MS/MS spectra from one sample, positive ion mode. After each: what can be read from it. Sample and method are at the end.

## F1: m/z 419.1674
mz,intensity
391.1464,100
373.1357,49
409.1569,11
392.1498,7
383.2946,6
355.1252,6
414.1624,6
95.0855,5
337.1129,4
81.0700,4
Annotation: No confident match or formula. Eluted at 5.2 min.

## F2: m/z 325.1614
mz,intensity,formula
325.1617,100,precursor
123.1167,95,C9H15+
81.0700,53,C6H9+
265.1406,45,C13H22NaO4+ (loss of C2H4O2)
67.0545,8,C5H7+
83.0104,6,C2H4NaO2+
183.1378,6,C11H19O2+
243.1587,5,C13H23O4+ (loss of C2H3NaO2)
95.0855,4,C7H11+
124.1200,4,
Annotation: C15H26NaO6+; most likely C15H26O6 as [M+Na]+. No structure assigned. (p = 1.00). Eluted at 5.2 min.
Chance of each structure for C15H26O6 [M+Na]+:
(3,6-diacetyloxy-2,4-dimethylheptyl) acetate, CC(=O)OCC(C)C(OC(C)=O)C(C)CC(C)OC(C)=O 0.05
[(3R,4S,6R)-4,6-diacetyloxy-7-methyloctan-3-yl] acetate, CCC(OC(C)=O)C(CC(OC(C)=O)C(C)C)OC(C)=O 0.04
CCCCCC(OC(C)=O)C(CCOC(C)=O)OC(C)=O (in silico) 0.03
not listed 0.88

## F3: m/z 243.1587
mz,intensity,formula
81.0700,100,C6H9+
123.1168,75,C9H15+
67.0545,13,C5H7+
95.0855,7,C7H11+
82.0733,3,
124.1201,3,
57.0703,3,
79.0543,3,
Annotation: C13H23O4+; most likely C13H22O4 as [M+H]+. No structure assigned. (p = 0.94). Eluted at 5.2 min.

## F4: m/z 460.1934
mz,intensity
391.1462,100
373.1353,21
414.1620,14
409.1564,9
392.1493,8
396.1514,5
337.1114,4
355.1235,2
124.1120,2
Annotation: Unknown. Eluted at 5.3 min.

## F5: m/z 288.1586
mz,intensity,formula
288.1588,100,precursor
86.0965,75,C5H12N+
202.0579,31,
112.0756,19,C6H10NO+
161.0597,17,C10H9O2+
84.0808,16,C5H10N+
135.0439,15,C8H7O2+
201.0545,14,C12H9O3+ (loss of C5H13N)
131.0491,14,C9H7O+
203.0597,7,
Annotation: C17H22NO3+; most likely C17H21NO3 as [M+H]+. No structure assigned. (p = 0.97). Eluted at 5.3 min.
Chance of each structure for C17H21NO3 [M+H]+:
5-(1,3-benzodioxol-5-yl)-1-piperidin-1-ylpent-4-en-1-one, O=C(CCC=Cc1ccc2c(c1)OCO2)N1CCCCC1 (in silico) 0.16
not listed 0.84

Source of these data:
Organism: Homo sapiens
Acquired on: Q Exactive
Study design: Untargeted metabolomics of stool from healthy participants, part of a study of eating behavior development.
Clinical group: healthy
Extract: ethanol-water (9:1)
Material: stool
Method: C18 RP-UHPLC, Q Exactive, positive mode
Study: SEED Group - Eating behavior development in infants
